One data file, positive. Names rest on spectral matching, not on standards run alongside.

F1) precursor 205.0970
188.0709:100[C11H10NO2+ loss of NH3] 146.0602:81[C9H8NO+ loss of C2H5NO] 118.0654:30[C8H8N+ loss of C3H5NO2] 144.0810:16[C10H10N+ loss of CH3NO2] 159.0920:9[C10H11N2+ loss of CH2O2] 132.0810:8[C9H10N+ loss of C2H3NO2] 170.0603:6[C11H8NO+ loss of H2O + NH3] 143.0730:4 130.0654:3[C9H8N+ loss of C2H5NO2] 142.0655:3[C10H8N+ loss of CH5NO2] 117.0702:2[C9H9+ loss of C2H4N2O2]
Annotation: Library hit: Tryptophan; C11H12N2O2; [M+H]+; NC(Cc1c[nH]c2ccccc12)C(=O)O. Ambiguous: O=C(O)CNCc1c[nH]c2ccccc12 fits too. Compound class: Indoles and derivatives. Observed at 1.5 min.

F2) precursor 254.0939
254.0943:100[C13H17ClNO2+ precursor] 177.0468:36[C11H10Cl+ loss of C2H7NO2] 142.0780:26[C11H10+•] 205.0417:25[C12H10ClO+ loss of CH7NO] 125.0156:24[C7H6Cl+ loss of C6H11NO2] 151.0311:20[C9H8Cl+ loss of C4H9NO2] 163.0311:19[C10H8Cl+ loss of C3H9NO2] 195.0576:17[C11H12ClO+ loss of C2H5NO] 236.0837:16[C13H15ClNO+ loss of H2O] 223.0521:11[C12H12ClO2+ loss of CH5N] 179.0260:11[C10H8ClO+ loss of C3H9NO] 138.9948:10[C7H4ClO+ loss of C6H13NO] 152.0262:7[C8H7ClN+ loss of C5H10O2] 141.0699:6[C11H9+ loss of C2H8ClNO2] 170.0729:6[C9H13ClN+ loss of C4H4O2] 181.0420:5[C10H10ClO+ loss of C3H7NO] 128.0625:4[C10H8+•] 115.0547:3[C9H7+ loss of C4H10ClNO2] 218.0729:3 117.0700:3[C9H9+ loss of C4H8ClNO2] 116.0624:3 137.0155:2[C8H6Cl+ loss of C5H11NO2] 159.0804:2[C11H11O+ loss of C2H6ClNO] 162.0232:2 152.0627:2 149.0152:2[C9H6Cl+ loss of C4H11NO2] 139.0312:2[C8H8Cl+ loss of C5H9NO2] 169.0647:2 111.0448:1[C6H7O2+ loss of C7H10ClN] 169.0768:1 145.0646:1 67.0549:1 208.0513:1 83.0496:1 155.0607:1 58.0295:1
Annotation: Likely formula C13H16ClNO2 ([M+H]+, ion C13H17ClNO2+). (p = 0.95). Observed at 1.5 min.
Ranked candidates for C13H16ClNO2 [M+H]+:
- Cyclohexanone, 2-(2-chlorophenyl)-6-hydroxy-2-(methylamino), CNC1(c2ccccc2Cl)CCCC(O)C1=O, p=0.29
- CNC1(c2ccccc2Cl)CCC(O)CC1=O, p=0.18
- 4-Hydroxyketamine, CNC1(c2ccccc2Cl)CC(O)CCC1=O, p=0.13
- none of these, p=0.40

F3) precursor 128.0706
82.0658:100[C5H8N+ loss of CH2O2] 128.0709:66[C6H10NO2+ precursor] 100.0762:12[C5H10NO+ loss of CO] 55.0551:11[C4H7+ loss of C2H3NO2] 110.0605:11[C6H8NO+ loss of H2O] 57.0456:8 86.0064:5 86.0606:3 83.0497:3 86.9565:2 67.0424:2
Annotation: Ion formula C6H10NO2+; adduct and structure open. Likely class: Carboxylic acids and derivatives. (p = 1.00). Observed at 1.5 min.

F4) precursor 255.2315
69.0706:100[C5H9+ loss of C11H22O2] 57.0707:81[C4H9+ loss of C12H22O2] 83.0862:79[C6H11+ loss of C10H20O2] 178.0503:63 55.0551:61[C4H7+] 81.0705:59[C6H9+ loss of C10H22O2] 97.1016:56[C7H13+ loss of C9H18O2] 219.2109:55[C16H27+ loss of 2 H2O] 95.0859:51[C7H11+ loss of C9H20O2] 143.0815:49 206.0454:44 71.0862:44[C5H11+ loss of C11H20O2] 237.2213:44[C16H29O+ loss of H2O] 164.0347:41 67.0549:38[C5H7+ loss of C11H24O2] 121.1014:38[C9H13+ loss of C7H18O2] 107.0861:36[C8H11+ loss of C8H20O2] 93.0702:35[C7H9+ loss of C9H22O2] 135.1174:35[C10H15+ loss of C6H16O2] 126.0184:33 255.2312:32[C16H31O2+ precursor] 196.0609:29 149.1329:28 97.0654:28[C6H9O+ loss of C10H22O] 237.0880:28 152.0347:26 125.0158:25 109.1015:24[C8H13+ loss of C8H18O2] 85.1019:24[C6H13+ loss of C10H18O2] 213.9237:24 111.0808:23[C7H11O+ loss of C9H20O] 180.0296:22 139.1119:20[C9H15O+ loss of C7H16O] 163.1483:20 79.0549:19[C6H7+ loss of C10H24O2] 224.0550:18
Annotation: Ion formula C16H31O2+; adduct and structure open. Likely class: Fatty Acyls. (p = 1.00). Observed at 1.6 min.

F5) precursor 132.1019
86.0970:100[C5H12N+ loss of CH2O2] 122.0196:33 99.0038:17 90.0556:5[C3H8NO2+ loss of C3H6] 69.0707:5[C5H9+ loss of CH5NO2] 90.9039:4 97.0082:3 132.1019:3[C6H14NO2+ precursor]
Annotation: Likely formula C6H13NO2 ([M+H]+, ion C6H14NO2+). Likely class: Carboxylic acids and derivatives. (p = 0.99). Observed at 1.6 min.
Ranked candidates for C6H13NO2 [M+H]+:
- Leucine, CC(C)CC(N)C(=O)O, p=0.25
- Isoleucine, CCC(C)C(N)C(=O)O, p=0.13
- Norleucine, CCCCC(N)C(=O)O, p=0.03
- none of these, p=0.59

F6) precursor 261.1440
86.0970:100[C5H12N+ loss of C6H9NO5] 84.0450:61[C4H6NO+ loss of C7H15NO4] 132.1021:56[C6H14NO2+ loss of C5H7NO3] 261.1457:31[C11H21N2O5+ precursor] 198.1128:12[C10H16NO3+ loss of CH5NO2] 244.1177:12 130.0500:11[C5H8NO3+ loss of C6H13NO2] 237.9076:5 69.0706:4 142.0502:4[C6H8NO3+ loss of C5H13NO2] 56.0504:4[C3H6N+]
Annotation: Level 2: gamma-Glutamylleucine | C11H20N2O5 | [M+H]+ | CC(C)CC(N=C(O)CCC(N)C(=O)O)C(=O)O Regioisomers cannot be ruled out by MS2. Class: Carboxylic acids and derivatives. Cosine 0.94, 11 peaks. Observed at 1.6 min.

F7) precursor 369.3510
369.3517:100[C27H45+ precursor] 147.1171:47[C11H15+] 95.0861:45[C7H11+] 81.0705:44[C6H9+] 161.1326:36[C12H17+] 135.1172:28[C10H15+] 109.1016:28[C8H13+] 105.0703:18[C8H9+] 107.0859:17[C8H11+] 93.0705:17[C7H9+] 119.0861:17[C9H11+] 83.0860:15[C6H11+] 67.0549:15[C5H7+] 133.1015:15[C10H13+] 69.0707:14[C5H9+] 121.1016:13[C9H13+] 175.1482:13[C13H19+ loss of C14H26] 149.1328:12[C11H17+] 79.0548:10[C6H7+] 91.0546:9[C7H7+] 97.1016:9[C7H13+] 71.0862:8[C5H11+] 57.0706:8[C4H9+] 287.2737:7[C21H35+ loss of C6H10] 55.0549:7[C4H7+] 123.1169:7[C9H15+] 259.2425:7[C19H31+ loss of C8H14] 189.1637:7[C14H21+ loss of C13H24] 111.1170:6[C8H15+] 215.1792:6 203.1798:5[C15H23+ loss of C12H22] 243.2098:5 257.2255:4 233.2265:4[C17H29+ loss of C10H16] 201.1650:4[C15H21+ loss of C12H24] 179.1802:4[C13H23+ loss of C14H22]
Annotation: Ion formula C27H45+; adduct and structure open. Likely class: Steroids and steroid derivatives. (p = 1.00). Observed at 1.6 min.

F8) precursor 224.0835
125.0156:100[C7H6Cl+ loss of C5H9NO] 207.0574:68[C12H12ClO+ loss of NH3] 179.0626:32[C11H12Cl+ loss of CH3NO] 224.0837:25[C12H15ClNO+ precursor] 155.9750:22 200.9728:18 177.9567:14 163.0309:11[C10H8Cl+ loss of C2H7NO] 172.9530:10 67.0549:9[C5H7+ loss of C7H8ClNO] 156.9830:6 165.0103:6[C9H6ClO+ loss of C3H9N] 132.9591:6 102.9488:5 206.0734:5[C12H13ClN+ loss of H2O] 189.0475:5[C12H10Cl+ loss of H2O + NH3] 137.9644:5 114.9486:4 141.0104:4 96.9381:4 143.0816:4 151.0312:4 154.9417:3 153.0699:3 138.9947:3 154.0781:3 142.0781:3 159.9461:3 178.0503:3 182.9621:3 153.9593:3 206.0450:2 84.9381:2 93.0706:2 136.0756:2
Annotation: Ion formula C12H15ClNO+; adduct and structure open. (p = 1.00). Observed at 1.7 min.

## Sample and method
Source: Mus musculus
Mass spectrometer: Q Exactive Plus
Preparation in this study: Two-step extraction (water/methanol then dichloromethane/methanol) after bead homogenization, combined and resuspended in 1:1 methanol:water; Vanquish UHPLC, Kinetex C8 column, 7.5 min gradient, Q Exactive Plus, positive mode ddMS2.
Sample metadata: latitude and longitude as deposited: 35.19 N, 97.44 W; treatment: influenza A virus infection; extract: methanol-water then dichloromethane-methanol; material: plasma; method: C8 reverse phase, positive polarity, ddMS2, Q Exactive Plus; health: influenza
Project: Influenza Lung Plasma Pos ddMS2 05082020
